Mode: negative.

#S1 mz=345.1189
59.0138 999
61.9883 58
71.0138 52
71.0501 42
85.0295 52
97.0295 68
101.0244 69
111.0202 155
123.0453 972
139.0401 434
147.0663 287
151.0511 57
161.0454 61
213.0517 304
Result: The ion is C15H21O9-. Energy setting: 27.5.

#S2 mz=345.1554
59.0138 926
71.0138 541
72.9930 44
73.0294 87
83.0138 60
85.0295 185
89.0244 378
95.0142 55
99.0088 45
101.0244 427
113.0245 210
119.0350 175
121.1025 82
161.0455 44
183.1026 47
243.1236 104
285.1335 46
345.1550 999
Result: C16H25O8-; most likely C16H26O8 as [M-H]-. No structure assigned. Energy setting: 27.5.

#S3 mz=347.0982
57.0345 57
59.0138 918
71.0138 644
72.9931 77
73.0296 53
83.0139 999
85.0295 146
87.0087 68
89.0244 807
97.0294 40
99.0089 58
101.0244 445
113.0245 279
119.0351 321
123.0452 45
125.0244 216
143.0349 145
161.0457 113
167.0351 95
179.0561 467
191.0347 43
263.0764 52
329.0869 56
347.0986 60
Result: Fragment formulas: 179.0561 C6H11O6-, 101.0244 C4H5O3-, 89.0244 C3H5O3-, 83.0139 C4H3O2-, 71.0138 C3H3O2-, 59.0138 C2H3O2-. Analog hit: Hydroxytyrosol 1-O-glucoside | OCC1OC(OCCc2ccc(O)c(O)c2)C(O)C(O)C1O | [M-H]- | delta +31.9898 | +O2. That gives C14H20O10 ([M-H]-). The scaffold is a hypothesis. Energy setting: 27.5.

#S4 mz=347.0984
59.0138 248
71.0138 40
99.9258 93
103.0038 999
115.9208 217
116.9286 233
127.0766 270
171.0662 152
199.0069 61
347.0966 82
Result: Assigned ions: 171.0662 C8H11O4-, 127.0766 C7H11O2-, 103.0038 C3H3O4-, 71.0138 C3H3O2-, 59.0138 C2H3O2-. The ion is C14H19O10-. Energy setting: 27.5.

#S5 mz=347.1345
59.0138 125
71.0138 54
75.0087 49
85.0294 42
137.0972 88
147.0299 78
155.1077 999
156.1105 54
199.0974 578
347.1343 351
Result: Fragment formulas: 199.0974 C10H15O4-, 155.1077 C9H15O2-, 59.0138 C2H3O2-. C15H23O9-; most likely C15H24O9 as [M-H]-. No structure assigned. Energy setting: 27.5.

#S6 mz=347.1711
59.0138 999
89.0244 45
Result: The ion is C16H27O8-. Class: Fatty Acyls. Energy setting: 27.5.

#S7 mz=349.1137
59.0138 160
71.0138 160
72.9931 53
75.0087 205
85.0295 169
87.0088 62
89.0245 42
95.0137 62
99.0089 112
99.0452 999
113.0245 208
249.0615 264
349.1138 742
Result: The ion is C14H21O10-. Energy setting: 27.5.

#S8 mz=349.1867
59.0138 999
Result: C16H29O8-; most likely C16H30O8 as [M-H]-. No structure assigned. Class: Fatty Acyls. Energy setting: 27.5.

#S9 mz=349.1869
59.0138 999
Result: The ion is C16H29O8-. Class: Fatty Acyls. Energy setting: 27.5.

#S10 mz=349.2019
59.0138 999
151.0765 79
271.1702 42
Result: Fragments: 151.0765 C9H11O2-, 59.0138 C2H3O2-. The ion is C20H29O5-. Energy setting: 27.5.
Possible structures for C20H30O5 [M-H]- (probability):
  13% CCC=CCC1=C(CCCCC(CCC(=O)O)OC(C)=O)CCC1=O
  87% not listed

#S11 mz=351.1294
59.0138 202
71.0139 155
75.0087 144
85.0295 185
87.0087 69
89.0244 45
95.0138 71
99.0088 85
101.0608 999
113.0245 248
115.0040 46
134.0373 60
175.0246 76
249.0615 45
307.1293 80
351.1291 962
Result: C14H23O10-; most likely C14H24O10 as [M-H]-. No structure assigned. Energy setting: 27.5.

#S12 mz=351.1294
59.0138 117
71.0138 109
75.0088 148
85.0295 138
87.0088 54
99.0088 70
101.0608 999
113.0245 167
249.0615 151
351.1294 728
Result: Fragment formulas: 249.0615 C9H13O8-, 113.0245 C5H5O3-, 101.0608 C5H9O2-, 75.0088 C2H3O3-. C14H23O10-; most likely C14H24O10 as [M-H]-. No structure assigned. Energy setting: 27.5.

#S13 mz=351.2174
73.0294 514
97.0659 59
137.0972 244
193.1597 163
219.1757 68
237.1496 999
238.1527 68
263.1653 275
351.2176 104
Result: C20H31O5-; most likely C20H32O5 as [M-H]-. No structure assigned. Energy setting: 27.5.
Possible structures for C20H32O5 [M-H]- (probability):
  19% Neorustmicin D, CCC1OC(=O)C(C)C(O)C(=O)CC(C)=CC(C)C(O)C(C)=CC1C
  10% Neorustmicin C, CCC1OC(=O)C(C)C(O)C(C)=CC(=O)CC(C)C(O)C(C)=CC1C
  5% CC(=O)C1CC2C(C)(C)CCCC2(C)C2(CCC(C)(CC(=O)O)O2)O1
  66% not listed

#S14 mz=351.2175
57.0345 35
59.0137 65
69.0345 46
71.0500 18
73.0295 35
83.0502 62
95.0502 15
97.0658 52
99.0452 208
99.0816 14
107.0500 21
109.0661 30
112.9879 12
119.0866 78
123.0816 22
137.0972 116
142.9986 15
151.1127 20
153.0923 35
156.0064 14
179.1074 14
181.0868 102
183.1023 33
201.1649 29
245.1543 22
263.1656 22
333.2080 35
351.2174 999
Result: C20H31O5-; most likely C20H32O5 as [M-H]-. No structure assigned. Energy setting: 27.5.

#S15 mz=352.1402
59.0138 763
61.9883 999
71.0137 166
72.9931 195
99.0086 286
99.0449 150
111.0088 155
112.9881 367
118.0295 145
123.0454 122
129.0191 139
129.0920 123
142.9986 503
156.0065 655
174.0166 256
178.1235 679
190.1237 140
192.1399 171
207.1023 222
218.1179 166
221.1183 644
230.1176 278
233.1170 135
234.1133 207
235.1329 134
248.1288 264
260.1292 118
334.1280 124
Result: The ion is C17H22NO7-. Energy setting: 27.5.

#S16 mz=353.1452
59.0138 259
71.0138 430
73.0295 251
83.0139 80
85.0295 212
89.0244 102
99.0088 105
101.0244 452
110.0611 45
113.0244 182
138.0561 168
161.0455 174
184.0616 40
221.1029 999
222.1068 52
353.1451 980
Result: C14H25O10-; most likely C14H26O10 as [M-H]-. No structure assigned. Class: Organooxygen compounds. Energy setting: 27.5.
Possible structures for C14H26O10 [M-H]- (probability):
  46% CCCOC1OC(CO)C(O)C(O)C1OC1OCC(O)C(O)C1O
  15% CC(C)OC1OC(COC2OCC(O)(CO)C2O)C(O)C(O)C1O
  39% not listed

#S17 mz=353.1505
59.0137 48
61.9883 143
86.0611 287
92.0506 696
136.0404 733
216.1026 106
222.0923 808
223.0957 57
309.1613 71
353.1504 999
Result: The ion is C20H21N2O4-. Class: Carboxylic acids and derivatives. Energy setting: 27.5.

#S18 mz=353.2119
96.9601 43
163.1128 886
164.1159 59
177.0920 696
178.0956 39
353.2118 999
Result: C23H29O3-; most likely C23H30O3 as [M-H]-. No structure assigned. Class: Benzene and substituted derivatives. Energy setting: 27.5.
Possible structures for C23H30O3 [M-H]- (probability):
  10% Cc1cc(Cc2cc(C)cc(C(C)(C)C=O)c2O)c(O)c(C(C)(C)C)c1 (in silico)
  9% Cc1cc(C(C)(C)C)cc(Cc2cc(C(C)(C)C)cc(C=O)c2O)c1O
  4% Cc1cc(Cc2cc(C=O)cc(C(C)(C)C)c2O)c(O)c(C(C)(C)C)c1 (in silico)
  3% bis(3-tert-butyl-2-hydroxy-5-methylphenyl)methanone, Cc1cc(C(=O)c2cc(C)cc(C(C)(C)C)c2O)c(O)c(C(C)(C)C)c1
  74% not listed

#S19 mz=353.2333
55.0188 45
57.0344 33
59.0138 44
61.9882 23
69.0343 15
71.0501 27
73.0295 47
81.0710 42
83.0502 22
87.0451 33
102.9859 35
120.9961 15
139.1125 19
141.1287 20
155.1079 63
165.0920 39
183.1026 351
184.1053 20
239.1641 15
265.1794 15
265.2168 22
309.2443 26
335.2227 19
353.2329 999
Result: The ion is C20H33O5-. Energy setting: 27.5.

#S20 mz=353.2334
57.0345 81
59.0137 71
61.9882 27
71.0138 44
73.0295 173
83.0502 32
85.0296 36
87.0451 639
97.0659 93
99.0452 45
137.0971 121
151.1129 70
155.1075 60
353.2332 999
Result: Main product ions: 87.0451 C4H7O2-, 73.0295 C3H5O2-. The ion is C20H33O5-. Class: Prenol lipids. Energy setting: 27.5.

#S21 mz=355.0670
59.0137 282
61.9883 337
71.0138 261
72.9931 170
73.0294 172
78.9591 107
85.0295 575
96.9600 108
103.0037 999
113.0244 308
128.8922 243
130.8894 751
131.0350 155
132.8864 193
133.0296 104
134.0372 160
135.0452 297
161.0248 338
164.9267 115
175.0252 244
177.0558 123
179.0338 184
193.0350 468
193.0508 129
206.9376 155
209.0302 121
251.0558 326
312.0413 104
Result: The ion is C15H15O10-. Energy setting: 27.5.

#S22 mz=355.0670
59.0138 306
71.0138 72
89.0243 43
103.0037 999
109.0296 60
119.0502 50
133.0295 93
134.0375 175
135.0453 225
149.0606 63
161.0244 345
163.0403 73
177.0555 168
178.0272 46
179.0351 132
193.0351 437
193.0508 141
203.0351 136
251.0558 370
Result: Fragment formulas: 193.0351 C6H9O7-, 161.0244 C9H5O3-, 103.0037 C3H3O4-. The ion is C15H15O10-. Energy setting: 27.5.

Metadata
Study organism: Sedum alfredii
Mass spectrometer: Q Exactive
Title: Reference metabolome of Sedum alfredii, several tissues, redundant spectra removed
